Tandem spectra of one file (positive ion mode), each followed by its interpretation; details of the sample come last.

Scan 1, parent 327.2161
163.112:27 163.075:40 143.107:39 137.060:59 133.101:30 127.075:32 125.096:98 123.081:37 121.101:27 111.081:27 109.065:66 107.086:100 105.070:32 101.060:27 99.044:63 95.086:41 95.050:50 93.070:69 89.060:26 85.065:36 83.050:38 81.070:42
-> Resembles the [M+H-H2O]+ spectrum of FA 18:3;O2 (m/z 293.2111); the precursor differs by +H2O2. Ion formula C18H31O5+. The scaffold is a hypothesis. Retention 3.0 min.
Annotated peaks: m/z 163.112 C11H15O+ | m/z 143.107 C8H15O2+ | m/z 127.075 C7H11O2+ | m/z 125.096 C8H13O+ | m/z 123.081 C8H11O+ | m/z 121.101 C9H13+ | m/z 111.081 C7H11O+ | m/z 109.065 C7H9O+ | m/z 107.086 C8H11+ | m/z 105.070 C8H9+ | m/z 101.060 C5H9O2+ | m/z 95.086 C7H11+ | m/z 95.050 C6H7O+ | m/z 93.070 C7H9+ | m/z 85.065 C5H9O+ | m/z 83.050 C5H7O+ | m/z 81.070 C6H9+

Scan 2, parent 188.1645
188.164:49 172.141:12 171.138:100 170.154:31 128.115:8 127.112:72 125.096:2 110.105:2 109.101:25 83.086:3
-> The ion is C10H22NO2+. Likely class: Organonitrogen compounds. Retention 3.3 min.
Annotated peaks: m/z 188.164 C10H22NO2+ precursor | m/z 171.138 C10H19O2+ (NH3 lost) | m/z 170.154 C10H20NO+ (H2O lost) | m/z 127.112 C8H15O+ (C2H7NO lost) | m/z 109.101 C8H13+ (C2H9NO2 lost)

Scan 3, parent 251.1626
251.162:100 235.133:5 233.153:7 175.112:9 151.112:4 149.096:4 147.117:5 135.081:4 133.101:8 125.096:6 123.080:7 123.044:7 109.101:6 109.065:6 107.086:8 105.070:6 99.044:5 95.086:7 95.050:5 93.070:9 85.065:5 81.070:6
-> Level 3: related to the [M+H-H2O]+ ion of Walleminone, C=C1CC(O)C(O)C(C)C(=O)CC2C1CC2(C)C, with +O (+15.9949 Da). Ion formula C15H23O3+. The scaffold is a hypothesis. Retention 3.5 min.
Annotated peaks: m/z 251.162 C15H23O3+ precursor | m/z 233.153 C15H21O2+ (H2O lost) | m/z 175.112 C12H15O+ (C3H8O2 lost) | m/z 151.112 C10H15O+ | m/z 149.096 C10H13O+ | m/z 147.117 C11H15+ | m/z 135.081 C9H11O+ | m/z 125.096 C8H13O+ | m/z 123.080 C8H11O+ | m/z 109.101 C8H13+ | m/z 109.065 C7H9O+ | m/z 107.086 C8H11+ | m/z 105.070 C8H9+ | m/z 99.044 C5H7O2+ | m/z 95.086 C7H11+ | m/z 95.050 C6H7O+ | m/z 93.070 C7H9+ | m/z 85.065 C5H9O+ | m/z 81.070 C6H9+

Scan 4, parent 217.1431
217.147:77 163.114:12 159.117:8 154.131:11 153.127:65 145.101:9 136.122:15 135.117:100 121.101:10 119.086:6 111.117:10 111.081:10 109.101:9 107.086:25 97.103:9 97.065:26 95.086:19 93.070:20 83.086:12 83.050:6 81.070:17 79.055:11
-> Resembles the [M+H]+ spectrum of Dodecanedioic acid (O=C(O)CCCCCCCCCCC(=O)O, m/z 231.1591); the precursor differs by -CH2. Ion C11H21O4+, neutral C11H20O4. Likely change: one CH2 fewer (demethylated form or lower homolog). The scaffold is a hypothesis. Retention 3.6 min.
Annotated peaks: m/z 153.127 C10H17O+ (CH2O2 + H2O lost) | m/z 145.101 C11H13+ (H8O4 lost) | m/z 135.117 C10H15+ (CH6O4 lost) | m/z 121.101 C9H13+ (C2H8O4 lost) | m/z 119.086 C9H11+ (C2H10O4 lost) | m/z 111.117 C8H15+ | m/z 111.081 C7H11O+ | m/z 109.101 C8H13+ | m/z 107.086 C8H11+ | m/z 97.065 C6H9O+ | m/z 95.086 C7H11+ | m/z 93.070 C7H9+ | m/z 83.086 C6H11+ | m/z 81.070 C6H9+ | m/z 79.055 C6H7+

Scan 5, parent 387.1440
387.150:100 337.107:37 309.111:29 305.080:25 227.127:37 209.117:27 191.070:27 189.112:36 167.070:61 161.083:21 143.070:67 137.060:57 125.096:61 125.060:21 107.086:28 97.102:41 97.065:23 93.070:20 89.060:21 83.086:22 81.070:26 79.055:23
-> Unknown. Retention 3.6 min.

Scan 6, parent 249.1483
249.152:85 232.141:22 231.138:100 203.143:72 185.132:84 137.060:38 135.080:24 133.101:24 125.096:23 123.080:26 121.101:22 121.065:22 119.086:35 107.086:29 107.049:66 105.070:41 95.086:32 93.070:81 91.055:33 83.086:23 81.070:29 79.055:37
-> C15H20O3, [M+H]+: parthenolide or an isomer (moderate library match). C=C1C(=O)OC2C1CCC(C)=CCCC1(C)OC21. (Prenol lipids). Retention 3.7 min.
Annotated peaks: m/z 231.138 C15H19O2+ (H2O lost) | m/z 203.143 C14H19O+ (CH2O2 lost) | m/z 185.132 C14H17+ (CH2O2 + H2O lost) | m/z 137.060 C8H9O2+ | m/z 123.080 C8H11O+ | m/z 121.101 C9H13+ | m/z 121.065 C8H9O+ | m/z 119.086 C9H11+ | m/z 107.086 C8H11+ | m/z 105.070 C8H9+ | m/z 95.086 C7H11+ | m/z 93.070 C7H9+ | m/z 91.055 C7H7+ | m/z 81.070 C6H9+ | m/z 79.055 C6H7+

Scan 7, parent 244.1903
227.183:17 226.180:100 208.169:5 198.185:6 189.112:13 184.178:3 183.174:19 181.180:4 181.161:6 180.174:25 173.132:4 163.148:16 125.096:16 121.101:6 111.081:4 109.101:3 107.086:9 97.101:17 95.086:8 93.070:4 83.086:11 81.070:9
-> Level 3: C13H25NO3 | [M+H]+ | N-Undecanoylglycine or isomer | CCCCCCCCCCC(=O)NCC(=O)O The spectrum does not place double bonds or branches. (Carboxylic acids and derivatives). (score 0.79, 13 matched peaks). Retention 3.8 min.
Annotated peaks: m/z 226.180 C13H24NO2+ (H2O lost) | m/z 198.185 C12H24NO+ (CH2O2 lost) | m/z 180.174 C12H22N+ (CH2O2 + H2O lost) | m/z 173.132 C13H17+ (H9NO3 lost) | m/z 163.148 C12H19+ (CH7NO3 lost) | m/z 121.101 C9H13+ | m/z 111.081 C7H11O+ | m/z 107.086 C8H11+ | m/z 97.101 C7H13+ | m/z 95.086 C7H11+ | m/z 83.086 C6H11+ | m/z 81.070 C6H9+

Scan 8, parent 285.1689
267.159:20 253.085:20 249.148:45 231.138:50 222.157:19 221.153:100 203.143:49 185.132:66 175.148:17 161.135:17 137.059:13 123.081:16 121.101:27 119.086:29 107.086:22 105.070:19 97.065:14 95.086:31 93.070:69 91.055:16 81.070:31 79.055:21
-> C15H25O5+; most likely C15H24O5 as [M+H]+. No structure assigned. Retention 3.8 min.
Annotated peaks: m/z 267.159 C15H23O4+ (H2O lost) | m/z 249.148 C15H21O3+ (2 H2O lost) | m/z 231.138 C15H19O2+ (3 H2O lost) | m/z 221.153 C14H21O2+ (CH2O2 + H2O lost) | m/z 203.143 C14H19O+ (CH6O4 lost) | m/z 185.132 C14H17+ | m/z 175.148 C13H19+ | m/z 137.059 C8H9O2+ | m/z 123.081 C8H11O+ | m/z 121.101 C9H13+ | m/z 119.086 C9H11+ | m/z 107.086 C8H11+ | m/z 105.070 C8H9+ | m/z 97.065 C6H9O+ | m/z 95.086 C7H11+ | m/z 93.070 C7H9+ | m/z 91.055 C7H7+ | m/z 81.070 C6H9+ | m/z 79.055 C6H7+

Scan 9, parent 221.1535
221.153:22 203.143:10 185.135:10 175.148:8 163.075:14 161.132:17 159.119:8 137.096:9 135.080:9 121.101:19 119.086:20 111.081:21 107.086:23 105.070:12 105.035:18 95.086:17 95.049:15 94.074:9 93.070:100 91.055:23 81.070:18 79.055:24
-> The ion is C14H21O2+. Retention 3.8 min.
Annotated peaks: m/z 221.153 C14H21O2+ precursor | m/z 203.143 C14H19O+ (H2O lost) | m/z 175.148 C13H19+ (CH2O2 lost) | m/z 163.075 C10H11O2+ (C4H10 lost) | m/z 161.132 C12H17+ (C2H4O2 lost) | m/z 137.096 C9H13O+ (C5H8O lost) | m/z 135.080 C9H11O+ (C5H10O lost) | m/z 121.101 C9H13+ | m/z 119.086 C9H11+ | m/z 111.081 C7H11O+ | m/z 107.086 C8H11+ | m/z 105.070 C8H9+ | m/z 95.086 C7H11+ | m/z 95.049 C6H7O+ | m/z 93.070 C7H9+ | m/z 91.055 C7H7+ | m/z 81.070 C6H9+ | m/z 79.055 C6H7+

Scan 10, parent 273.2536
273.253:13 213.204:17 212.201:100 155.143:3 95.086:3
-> The ion is C15H33N2O2+. Retention 3.8 min.
Annotated peaks: m/z 273.253 C15H33N2O2+ precursor | m/z 212.201 C13H26NO+ (C2H7NO lost)

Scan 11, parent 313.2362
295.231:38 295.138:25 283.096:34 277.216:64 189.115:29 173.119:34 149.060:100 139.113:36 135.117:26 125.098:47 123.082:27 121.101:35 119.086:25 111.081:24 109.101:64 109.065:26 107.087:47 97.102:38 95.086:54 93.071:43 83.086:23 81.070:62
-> The ion is C18H33O4+. Retention 3.9 min.
Annotated peaks: m/z 277.216 C18H29O2+ (2 H2O lost) | m/z 149.060 C9H9O2+ | m/z 135.117 C10H15+ | m/z 121.101 C9H13+ | m/z 119.086 C9H11+ | m/z 111.081 C7H11O+ | m/z 109.101 C8H13+ | m/z 109.065 C7H9O+ | m/z 97.102 C7H13+ | m/z 95.086 C7H11+ | m/z 83.086 C6H11+ | m/z 81.070 C6H9+

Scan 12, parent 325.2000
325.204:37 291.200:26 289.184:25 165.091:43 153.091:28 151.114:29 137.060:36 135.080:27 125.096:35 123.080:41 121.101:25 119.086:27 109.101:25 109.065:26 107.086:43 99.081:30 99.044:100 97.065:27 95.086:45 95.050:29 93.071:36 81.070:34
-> C18H29O5+; most likely C18H28O5 as [M+H]+. No structure assigned. Retention 3.9 min.
Annotated peaks: m/z 325.204 C18H29O5+ precursor | m/z 165.091 C10H13O2+ | m/z 153.091 C9H13O2+ | m/z 137.060 C8H9O2+ | m/z 135.080 C9H11O+ | m/z 125.096 C8H13O+ | m/z 123.080 C8H11O+ | m/z 121.101 C9H13+ | m/z 119.086 C9H11+ | m/z 109.101 C8H13+ | m/z 109.065 C7H9O+ | m/z 107.086 C8H11+ | m/z 99.081 C6H11O+ | m/z 99.044 C5H7O2+ | m/z 97.065 C6H9O+ | m/z 95.086 C7H11+ | m/z 95.050 C6H7O+ | m/z 81.070 C6H9+
Possible structures for C18H28O5 [M+H]+ (probability): Hymeglusin, CC(=CC(=O)O)C=C(C)CC(C)CCCCC1OC(=O)C1CO: 9% | CC12CC3OCCCC3OC1CC1OC3CCCOC3CC1O2: 5% | not listed: 86%

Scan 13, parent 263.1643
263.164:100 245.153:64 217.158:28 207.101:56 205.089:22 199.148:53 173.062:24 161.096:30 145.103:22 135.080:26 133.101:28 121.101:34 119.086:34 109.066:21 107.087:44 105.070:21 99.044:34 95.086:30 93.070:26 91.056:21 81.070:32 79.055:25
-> The ion is C16H23O3+. Retention 3.9 min.
Annotated peaks: m/z 263.164 C16H23O3+ precursor | m/z 245.153 C16H21O2+ (H2O lost) | m/z 217.158 C15H21O+ (CH2O2 lost) | m/z 207.101 C12H15O3+ (C4H8 lost) | m/z 199.148 C15H19+ (CH2O2 + H2O lost) | m/z 161.096 C11H13O+ | m/z 135.080 C9H11O+ | m/z 121.101 C9H13+ | m/z 119.086 C9H11+ | m/z 105.070 C8H9+ | m/z 99.044 C5H7O2+ | m/z 95.086 C7H11+ | m/z 93.070 C7H9+ | m/z 81.070 C6H9+ | m/z 79.055 C6H7+
Possible structures for C16H24O4 [M+H-H2O]+ (probability): CC1CCCC=CC2CC(O)CC2C(O)C=CC(=O)O1: 28% | not listed: 72%

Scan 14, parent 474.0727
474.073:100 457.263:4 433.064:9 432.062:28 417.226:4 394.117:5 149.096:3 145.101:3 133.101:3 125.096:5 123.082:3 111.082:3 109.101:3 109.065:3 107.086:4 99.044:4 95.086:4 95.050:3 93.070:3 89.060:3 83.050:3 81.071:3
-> C22H17N3NaO6S+; most likely C22H17N3O6S as [M+Na]+. No structure assigned. Likely class: Anthracenes. Retention 4.0 min.
Annotated peaks: m/z 474.073 C22H17N3NaO6S+ precursor | m/z 432.062 C20H15N3NaO5S+ (C2H2O lost) | m/z 394.117 C22H17N3NaO3+ (SO3 lost) | m/z 109.065 C7H9O+ | m/z 107.086 C8H11+ | m/z 99.044 C5H7O2+ | m/z 95.050 C6H7O+ | m/z 93.070 C7H9+ | m/z 83.050 C5H7O+ | m/z 81.071 C6H9+

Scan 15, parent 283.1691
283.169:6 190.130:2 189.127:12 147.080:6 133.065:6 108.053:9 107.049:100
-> The ion is C19H23O2+. Retention 4.1 min.
Annotated peaks: m/z 283.169 C19H23O2+ precursor | m/z 189.127 C13H17O+ (C6H6O lost) | m/z 147.080 C10H11O+ | m/z 133.065 C9H9O+ | m/z 107.049 C7H7O+
Possible structures for C19H24O3 [M+H-H2O]+ (probability): Centrolobol, Oc1ccc(CCCCC(O)CCc2ccc(O)cc2)cc1: 10% | not listed: 90%

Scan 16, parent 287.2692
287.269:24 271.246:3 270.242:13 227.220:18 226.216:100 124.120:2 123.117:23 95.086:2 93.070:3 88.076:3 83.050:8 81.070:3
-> C16H35N2O2+; most likely C16H34N2O2 as [M+H]+. No structure assigned. Retention 4.2 min.
Annotated peaks: m/z 287.269 C16H35N2O2+ precursor | m/z 270.242 C16H32NO2+ (NH3 lost) | m/z 226.216 C14H28NO+ (C2H7NO lost) | m/z 123.117 C9H15+ | m/z 83.050 C5H7O+
Possible structures for C16H34N2O2 [M+H]+ (probability): N-[2-(2-hydroxyethylamino)ethyl]dodecanamide, CCCCCCCCCCCC(=O)NCCNCCO: 24% | not listed: 76%

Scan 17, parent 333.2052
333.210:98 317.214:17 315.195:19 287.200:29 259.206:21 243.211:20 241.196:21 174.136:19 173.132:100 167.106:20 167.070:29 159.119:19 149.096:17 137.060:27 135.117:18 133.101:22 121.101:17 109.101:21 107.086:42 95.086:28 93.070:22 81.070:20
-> No confident match or formula. Retention 4.3 min.

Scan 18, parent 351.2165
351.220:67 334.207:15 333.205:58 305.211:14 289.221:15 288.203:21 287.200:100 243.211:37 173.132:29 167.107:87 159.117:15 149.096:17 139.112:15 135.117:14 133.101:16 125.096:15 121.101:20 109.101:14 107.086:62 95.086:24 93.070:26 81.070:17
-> No annotation. Retention 4.4 min.

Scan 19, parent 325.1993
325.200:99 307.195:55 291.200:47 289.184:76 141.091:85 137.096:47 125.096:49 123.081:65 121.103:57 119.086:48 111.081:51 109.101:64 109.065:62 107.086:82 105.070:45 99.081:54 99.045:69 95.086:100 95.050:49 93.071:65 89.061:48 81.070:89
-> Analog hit: FA 18:3;O2 | [M+H-H2O]+ | delta +31.9898 | +O2. That gives C18H29O5+. The link is tentative. Retention 4.4 min.
Annotated peaks: m/z 325.200 C18H29O5+ precursor | m/z 141.091 C8H13O2+ | m/z 137.096 C9H13O+ | m/z 125.096 C8H13O+ | m/z 123.081 C8H11O+ | m/z 119.086 C9H11+ | m/z 111.081 C7H11O+ | m/z 109.101 C8H13+ | m/z 109.065 C7H9O+ | m/z 107.086 C8H11+ | m/z 105.070 C8H9+ | m/z 99.045 C5H7O2+ | m/z 95.086 C7H11+ | m/z 95.050 C6H7O+ | m/z 81.070 C6H9+

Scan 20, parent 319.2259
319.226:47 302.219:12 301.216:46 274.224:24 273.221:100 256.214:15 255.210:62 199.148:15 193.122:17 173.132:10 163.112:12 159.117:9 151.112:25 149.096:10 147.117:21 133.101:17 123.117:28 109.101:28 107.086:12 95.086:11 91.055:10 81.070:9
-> The ion is C20H31O3+. Likely class: Prenol lipids. Retention 4.4 min.
Annotated peaks: m/z 319.226 C20H31O3+ precursor | m/z 301.216 C20H29O2+ (H2O lost) | m/z 273.221 C19H29O+ (CH2O2 lost) | m/z 255.210 C19H27+ (CH2O2 + H2O lost) | m/z 199.148 C15H19+ | m/z 193.122 C12H17O2+ | m/z 173.132 C13H17+ | m/z 163.112 C11H15O+ | m/z 159.117 C12H15+ | m/z 151.112 C10H15O+ | m/z 149.096 C10H13O+ | m/z 147.117 C11H15+ | m/z 123.117 C9H15+ | m/z 109.101 C8H13+ | m/z 107.086 C8H11+ | m/z 95.086 C7H11+ | m/z 91.055 C7H7+ | m/z 81.070 C6H9+

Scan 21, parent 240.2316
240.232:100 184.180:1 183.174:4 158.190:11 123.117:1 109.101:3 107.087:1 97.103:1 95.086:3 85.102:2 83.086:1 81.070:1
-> The ion is C15H30NO+. Retention 4.5 min.
Annotated peaks: m/z 240.232 C15H30NO+ precursor | m/z 183.174 C12H23O+ (C3H7N lost) | m/z 158.190 C10H24N+ (C5H6O lost) | m/z 123.117 C9H15+ | m/z 109.101 C8H13+ | m/z 95.086 C7H11+ | m/z 85.102 C6H13+ | m/z 83.086 C6H11+ | m/z 81.070 C6H9+

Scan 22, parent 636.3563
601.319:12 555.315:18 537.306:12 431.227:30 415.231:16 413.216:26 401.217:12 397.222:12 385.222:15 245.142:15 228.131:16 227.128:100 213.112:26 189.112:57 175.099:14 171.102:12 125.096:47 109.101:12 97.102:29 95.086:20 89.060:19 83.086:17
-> C30H54NO13+; most likely C30H50O13 as [M+NH4]+. No structure assigned. Retention 4.5 min.
Annotated peaks: m/z 601.319 C30H49O12+ (H2O + NH3 lost) | m/z 555.315 C29H47O10+ (CH7NO3 lost) | m/z 537.306 C29H45O9+ (CH9NO4 lost) | m/z 431.227 C21H35O9+ | m/z 415.231 C21H35O8+ | m/z 413.216 C21H33O8+ | m/z 401.217 C20H33O8+ | m/z 397.222 C21H33O7+ | m/z 385.222 C20H33O7+ | m/z 245.142 C15H19NO2+• | m/z 227.128 C12H19O4+ | m/z 213.112 C11H17O4+ | m/z 189.112 C9H17O4+ | m/z 175.099 C11H13NO+• | m/z 171.102 C9H15O3+ | m/z 125.096 C8H13O+ | m/z 109.101 C8H13+ | m/z 97.102 C7H13+ | m/z 95.086 C7H11+ | m/z 89.060 C4H9O2+ | m/z 83.086 C6H11+

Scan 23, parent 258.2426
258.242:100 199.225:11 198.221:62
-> C15H32NO2+; most likely C15H31NO2 as [M+H]+. No structure assigned. Likely class: Carboxylic acids and derivatives. Retention 4.6 min.
Annotated peaks: m/z 258.242 C15H32NO2+ precursor | m/z 198.221 C13H28N+ (C2H4O2 lost)
Possible structures for C15H31NO2 [M+H]+ (probability): 3-(dodecylamino)propanoic acid, CCCCCCCCCCCCNCCC(=O)O: 48% | not listed: 52%

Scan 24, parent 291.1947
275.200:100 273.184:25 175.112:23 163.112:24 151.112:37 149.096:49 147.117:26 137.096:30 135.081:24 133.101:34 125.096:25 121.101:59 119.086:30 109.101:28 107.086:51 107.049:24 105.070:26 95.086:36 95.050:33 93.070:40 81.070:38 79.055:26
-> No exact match. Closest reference: FA 18:3;O2 ([M+H-H2O]+ 293.2111), shifted by -2.0157 (-H2). That gives C18H27O3+. The link is tentative. Retention 4.6 min.
Annotated peaks: m/z 273.184 C18H25O2+ (H2O lost) | m/z 175.112 C12H15O+ | m/z 163.112 C11H15O+ | m/z 151.112 C10H15O+ | m/z 149.096 C10H13O+ | m/z 147.117 C11H15+ | m/z 137.096 C9H13O+ | m/z 135.081 C9H11O+ | m/z 125.096 C8H13O+ | m/z 121.101 C9H13+ | m/z 119.086 C9H11+ | m/z 109.101 C8H13+ | m/z 107.086 C8H11+ | m/z 107.049 C7H7O+ | m/z 105.070 C8H9+ | m/z 95.086 C7H11+ | m/z 95.050 C6H7O+ | m/z 93.070 C7H9+ | m/z 81.070 C6H9+ | m/z 79.055 C6H7+

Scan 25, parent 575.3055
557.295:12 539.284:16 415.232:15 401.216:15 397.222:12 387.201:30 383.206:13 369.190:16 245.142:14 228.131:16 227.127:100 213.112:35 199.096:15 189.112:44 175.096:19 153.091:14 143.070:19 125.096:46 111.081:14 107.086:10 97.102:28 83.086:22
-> The ion is C28H47O12+. Likely class: Glycerolipids. Retention 4.6 min.
Annotated peaks: m/z 557.295 C28H45O11+ (H2O lost) | m/z 539.284 C28H43O10+ (2 H2O lost) | m/z 415.232 C21H35O8+ | m/z 401.216 C20H33O8+ | m/z 397.222 C21H33O7+ | m/z 387.201 C19H31O8+ | m/z 383.206 C20H31O7+ | m/z 369.190 C19H29O7+ | m/z 227.127 C12H19O4+ | m/z 213.112 C11H17O4+ | m/z 199.096 C10H15O4+ | m/z 189.112 C9H17O4+ | m/z 175.096 C8H15O4+ | m/z 153.091 C9H13O2+ | m/z 143.070 C7H11O3+ | m/z 125.096 C8H13O+ | m/z 111.081 C7H11O+ | m/z 107.086 C8H11+ | m/z 97.102 C7H13+ | m/z 83.086 C6H11+

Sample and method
Source given for the study: environmental samples
Mass spectrometer: Q Exactive
Extract: 50% ethanol swab
Material: surface swab
Setting: roommates apartment
Study: MS Human Habitat Group 4
Repository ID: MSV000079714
